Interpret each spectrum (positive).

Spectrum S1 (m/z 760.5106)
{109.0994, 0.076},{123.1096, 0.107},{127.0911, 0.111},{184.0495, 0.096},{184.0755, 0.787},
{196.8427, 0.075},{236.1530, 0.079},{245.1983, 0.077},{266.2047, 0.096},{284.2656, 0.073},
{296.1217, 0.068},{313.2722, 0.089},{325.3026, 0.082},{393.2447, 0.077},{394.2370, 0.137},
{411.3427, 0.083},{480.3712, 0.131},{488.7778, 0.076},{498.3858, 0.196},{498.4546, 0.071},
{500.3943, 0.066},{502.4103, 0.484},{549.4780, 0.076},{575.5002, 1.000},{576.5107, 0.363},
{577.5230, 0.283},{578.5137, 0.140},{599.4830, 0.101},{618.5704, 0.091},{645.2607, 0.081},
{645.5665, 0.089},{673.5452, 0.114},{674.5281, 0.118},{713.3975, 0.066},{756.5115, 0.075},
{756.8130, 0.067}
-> Fragments are those of a phosphatidylserine. Mass fits PS 34:2, C40H74NO10P, as [M+H]+. Only the total of carbons and double bonds is known. RT 8.4 min.
Annotated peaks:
m/z 578.5137 C36H68NO4+
m/z 577.5230 C37H69O4+
m/z 576.5107 C33H71NO4P+
m/z 502.4103 C28H56NO6+
m/z 500.3943 C28H54NO6+
m/z 498.4546 C30H60NO4+
m/z 480.3712 C28H50NO5+
m/z 393.2447 C26H33O3+
m/z 313.2722 C19H37O3+

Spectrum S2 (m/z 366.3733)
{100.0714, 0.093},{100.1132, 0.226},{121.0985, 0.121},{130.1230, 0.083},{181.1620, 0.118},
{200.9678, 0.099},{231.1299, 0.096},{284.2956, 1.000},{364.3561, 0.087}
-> The ion is C24H48NO+. Estimated probability 0.93. RT 9.2 min.
Annotated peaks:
m/z 284.2956 C18H38NO+ loss of C6H10
m/z 130.1230 C7H16NO+
m/z 100.1132 C6H14N+

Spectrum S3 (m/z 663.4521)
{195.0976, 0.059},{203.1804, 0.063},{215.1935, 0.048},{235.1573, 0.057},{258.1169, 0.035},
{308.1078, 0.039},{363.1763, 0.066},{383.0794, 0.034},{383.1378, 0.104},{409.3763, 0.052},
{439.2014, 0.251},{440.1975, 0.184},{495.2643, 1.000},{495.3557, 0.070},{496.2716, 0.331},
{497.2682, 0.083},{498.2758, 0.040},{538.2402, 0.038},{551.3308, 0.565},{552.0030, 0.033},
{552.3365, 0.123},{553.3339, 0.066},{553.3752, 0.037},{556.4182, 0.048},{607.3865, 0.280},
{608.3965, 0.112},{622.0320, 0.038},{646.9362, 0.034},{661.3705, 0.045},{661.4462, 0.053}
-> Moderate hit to Tris(2,4-di-tert-butylphenyl)phosphate, CC(C)(C)c1ccc(OP(=O)(Oc2ccc(C(C)(C)C)cc2C(C)(C)C)Oc2ccc(C(C)(C)C)cc2C(C)(C)C)c(C(C)(C)C)c1; C42H63O4P as [M+H]+. The formula is firmer than the structure. (Organic phosphoric acids and derivatives). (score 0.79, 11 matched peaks). RT 10.3 min.
Annotated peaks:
m/z 608.3965 C38H57O4P+•
m/z 551.3308 C34H48O4P+
m/z 496.2716 C30H41O4P+•
m/z 495.2643 C30H40O4P+
m/z 439.2014 C26H32O4P+

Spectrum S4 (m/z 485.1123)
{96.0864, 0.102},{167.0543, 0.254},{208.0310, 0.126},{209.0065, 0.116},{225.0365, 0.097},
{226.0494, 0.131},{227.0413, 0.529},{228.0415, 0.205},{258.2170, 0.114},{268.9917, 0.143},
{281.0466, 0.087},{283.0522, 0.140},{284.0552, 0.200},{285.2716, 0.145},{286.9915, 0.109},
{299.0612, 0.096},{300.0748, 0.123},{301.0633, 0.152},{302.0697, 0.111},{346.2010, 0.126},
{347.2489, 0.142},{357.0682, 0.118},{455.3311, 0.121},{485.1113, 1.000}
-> The ion is C23H21F3N2NaO3S+. Another ion of the same compound would help confirm this. Estimated probability 0.90. RT 7.2 min.
Annotated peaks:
m/z 485.1113 C23H21F3N2NaO3S+ (precursor)
m/z 167.0543 C6H12FO2S+

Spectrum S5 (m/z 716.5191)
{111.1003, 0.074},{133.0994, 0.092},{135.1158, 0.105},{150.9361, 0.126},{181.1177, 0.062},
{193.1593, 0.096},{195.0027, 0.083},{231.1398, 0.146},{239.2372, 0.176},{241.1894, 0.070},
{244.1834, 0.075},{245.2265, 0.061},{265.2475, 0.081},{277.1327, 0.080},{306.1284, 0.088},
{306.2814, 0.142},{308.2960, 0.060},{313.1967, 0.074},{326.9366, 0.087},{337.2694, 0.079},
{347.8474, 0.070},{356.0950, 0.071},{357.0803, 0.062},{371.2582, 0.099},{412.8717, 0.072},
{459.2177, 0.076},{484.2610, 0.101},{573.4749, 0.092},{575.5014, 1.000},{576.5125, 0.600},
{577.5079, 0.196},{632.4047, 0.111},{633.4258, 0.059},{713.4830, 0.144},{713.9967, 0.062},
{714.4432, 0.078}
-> Level 3: PE 34:2 | C39H74NO8P | [M+H]+. Sum composition; the individual chains are not resolved. RT 8.5 min.
Annotated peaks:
m/z 576.5125 C33H71NO4P+
m/z 575.5014 C37H67O4+
m/z 313.1967 C24H25+
m/z 308.2960 C20H38NO+
m/z 306.2814 C20H36NO+
m/z 245.2265 C18H29+
m/z 239.2372 C16H31O+
m/z 231.1398 C15H19O2+
m/z 193.1593 C13H21O+
m/z 135.1158 C10H15+

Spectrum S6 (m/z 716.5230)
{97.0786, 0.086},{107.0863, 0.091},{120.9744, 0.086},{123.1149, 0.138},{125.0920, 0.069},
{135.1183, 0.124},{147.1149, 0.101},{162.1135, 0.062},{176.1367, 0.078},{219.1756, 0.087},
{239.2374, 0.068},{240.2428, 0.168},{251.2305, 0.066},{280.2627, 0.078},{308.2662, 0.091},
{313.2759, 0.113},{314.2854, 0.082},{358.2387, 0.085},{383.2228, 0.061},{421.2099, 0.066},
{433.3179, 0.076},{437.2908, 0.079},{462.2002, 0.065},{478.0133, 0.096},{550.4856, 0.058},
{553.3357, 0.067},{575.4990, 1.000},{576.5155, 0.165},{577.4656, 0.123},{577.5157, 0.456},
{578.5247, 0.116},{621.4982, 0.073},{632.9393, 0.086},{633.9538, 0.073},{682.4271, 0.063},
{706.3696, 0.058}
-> Fragments are those of a phosphatidylethanolamine. Mass fits PE 34:2, C39H74NO8P, as [M+H]+. RT 8.6 min.
Annotated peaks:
m/z 621.4982 C38H70O4P+ loss of CH5NO4
m/z 576.5155 C33H71NO4P+
m/z 550.4856 C34H64NO4+
m/z 383.2228 C24H31O4+
m/z 358.2387 C22H32NO3+
m/z 314.2854 C22H36N+
m/z 313.2759 C19H37O3+
m/z 280.2627 C18H34NO+
m/z 239.2374 C16H31O+
m/z 219.1756 C15H23O+
m/z 162.1135 C7H16NO3+
m/z 107.0863 C8H11+

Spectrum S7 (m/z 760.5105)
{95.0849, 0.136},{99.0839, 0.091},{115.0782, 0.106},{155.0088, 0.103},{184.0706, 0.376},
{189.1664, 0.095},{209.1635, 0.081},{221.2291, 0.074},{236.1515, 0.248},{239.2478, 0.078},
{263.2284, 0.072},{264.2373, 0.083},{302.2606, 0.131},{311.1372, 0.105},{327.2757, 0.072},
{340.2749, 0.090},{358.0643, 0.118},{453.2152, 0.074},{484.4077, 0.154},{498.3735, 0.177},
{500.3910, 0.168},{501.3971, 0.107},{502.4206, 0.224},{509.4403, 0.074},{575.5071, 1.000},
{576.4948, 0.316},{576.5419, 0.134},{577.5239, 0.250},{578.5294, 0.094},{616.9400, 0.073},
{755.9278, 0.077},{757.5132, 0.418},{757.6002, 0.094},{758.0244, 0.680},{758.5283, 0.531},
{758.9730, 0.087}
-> [M+H]+ of PS 34:2, C40H74NO10P (rule-based lipid annotation). Only the total of carbons and double bonds is known. RT 8.5 min.
Annotated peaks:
m/z 577.5239 C37H69O4+
m/z 575.5071 C37H67O4+
m/z 501.3971 C32H53O4+
m/z 500.3910 C28H54NO6+
m/z 498.3735 C28H53NO4P+
m/z 311.1372 C15H21NO6+•
m/z 95.0849 C7H11+

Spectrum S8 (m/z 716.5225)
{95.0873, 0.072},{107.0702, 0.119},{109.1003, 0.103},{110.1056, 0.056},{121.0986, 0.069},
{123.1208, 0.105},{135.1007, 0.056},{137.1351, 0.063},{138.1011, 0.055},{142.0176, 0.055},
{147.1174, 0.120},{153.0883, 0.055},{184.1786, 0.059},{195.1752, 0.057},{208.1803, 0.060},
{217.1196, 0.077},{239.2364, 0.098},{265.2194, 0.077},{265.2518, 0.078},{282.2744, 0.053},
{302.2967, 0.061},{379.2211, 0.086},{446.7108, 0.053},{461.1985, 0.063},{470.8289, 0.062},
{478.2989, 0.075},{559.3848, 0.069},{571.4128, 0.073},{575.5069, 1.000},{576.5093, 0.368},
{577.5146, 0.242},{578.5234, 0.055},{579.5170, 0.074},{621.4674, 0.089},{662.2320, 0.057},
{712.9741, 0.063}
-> Lipid: PE 34:2 (C39H74NO8P, [M+H]+). Sum composition; the individual chains are not resolved. RT 8.6 min.
Annotated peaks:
m/z 621.4674 C37H66O5P+ loss of C2H9NO3
m/z 575.5069 C37H67O4+
m/z 571.4128 C32H60O6P+
m/z 265.2518 C18H33O+
m/z 239.2364 C16H31O+
m/z 195.1752 C13H23O+
m/z 147.1174 C11H15+
m/z 135.1007 C6H15O3+
m/z 109.1003 C8H13+
m/z 107.0702 C4H11O3+

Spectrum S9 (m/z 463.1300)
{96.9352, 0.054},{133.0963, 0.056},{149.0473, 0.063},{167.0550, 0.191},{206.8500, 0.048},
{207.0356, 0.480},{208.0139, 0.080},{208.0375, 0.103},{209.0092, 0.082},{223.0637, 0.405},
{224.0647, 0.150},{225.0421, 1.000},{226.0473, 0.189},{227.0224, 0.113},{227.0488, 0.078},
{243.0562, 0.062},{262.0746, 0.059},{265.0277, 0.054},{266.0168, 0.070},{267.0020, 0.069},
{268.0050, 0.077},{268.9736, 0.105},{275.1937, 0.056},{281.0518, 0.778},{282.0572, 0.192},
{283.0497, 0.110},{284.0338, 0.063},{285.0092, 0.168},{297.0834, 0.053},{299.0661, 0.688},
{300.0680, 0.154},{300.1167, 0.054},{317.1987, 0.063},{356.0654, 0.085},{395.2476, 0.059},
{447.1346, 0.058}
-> The ion is C23H22F3N2O3S+. Estimated probability 0.92. RT 7.2 min.
Annotated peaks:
m/z 300.1167 C21H15FN+
m/z 209.0092 C7H7F2O3S+
m/z 133.0963 C5H13N2O2+

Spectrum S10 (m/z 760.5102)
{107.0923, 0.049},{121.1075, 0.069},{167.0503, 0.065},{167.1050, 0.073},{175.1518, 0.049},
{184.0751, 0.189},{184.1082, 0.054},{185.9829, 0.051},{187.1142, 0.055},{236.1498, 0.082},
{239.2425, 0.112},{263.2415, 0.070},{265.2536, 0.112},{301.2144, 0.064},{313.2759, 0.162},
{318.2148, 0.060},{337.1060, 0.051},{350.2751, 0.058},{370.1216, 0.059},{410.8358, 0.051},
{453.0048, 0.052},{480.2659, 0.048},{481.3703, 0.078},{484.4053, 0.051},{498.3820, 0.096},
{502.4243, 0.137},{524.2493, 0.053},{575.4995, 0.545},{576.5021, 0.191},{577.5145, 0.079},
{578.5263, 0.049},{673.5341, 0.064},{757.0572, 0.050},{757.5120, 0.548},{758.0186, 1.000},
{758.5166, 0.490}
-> phosphatidylserine; PS 34:2; C40H74NO10P; [M+H]+. Sum composition; the individual chains are not resolved. RT 8.6 min.
Annotated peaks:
m/z 502.4243 C32H56NO3+
m/z 498.3820 C28H52NO6+
m/z 313.2759 C19H37O3+
m/z 301.2144 C20H29O2+
m/z 265.2536 C18H33O+
m/z 236.1498 C10H22NO5+
m/z 167.0503 C12H7O+

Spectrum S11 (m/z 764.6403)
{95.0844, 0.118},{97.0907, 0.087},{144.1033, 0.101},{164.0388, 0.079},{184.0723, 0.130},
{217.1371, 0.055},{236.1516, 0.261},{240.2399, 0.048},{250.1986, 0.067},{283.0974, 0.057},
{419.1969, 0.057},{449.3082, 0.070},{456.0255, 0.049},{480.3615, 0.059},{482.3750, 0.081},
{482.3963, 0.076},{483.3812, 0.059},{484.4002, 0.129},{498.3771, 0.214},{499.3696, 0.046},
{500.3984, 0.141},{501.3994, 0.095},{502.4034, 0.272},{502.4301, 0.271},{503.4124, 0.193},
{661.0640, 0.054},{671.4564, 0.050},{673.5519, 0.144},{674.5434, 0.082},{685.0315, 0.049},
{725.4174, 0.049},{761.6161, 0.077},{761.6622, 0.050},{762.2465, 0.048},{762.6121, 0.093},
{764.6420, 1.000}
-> [M+H]+ of DGTS 36:2, C46H85NO7 (rule-based lipid annotation). RT 7.7 min.
Annotated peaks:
m/z 764.6420 C46H86NO7+ (precursor)
m/z 674.5434 C42H74O6+•
m/z 503.4124 C32H55O4+
m/z 502.4034 C32H54O4+•
m/z 500.3984 C28H54NO6+
m/z 498.3771 C28H52NO6+
m/z 484.4002 C28H54NO5+
m/z 95.0844 C7H11+

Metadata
Acquired on: maXis
Method: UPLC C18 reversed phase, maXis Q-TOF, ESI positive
Run type: blank
Project: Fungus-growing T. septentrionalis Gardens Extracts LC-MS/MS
Keywords: Trachymyrmex septentrionalis
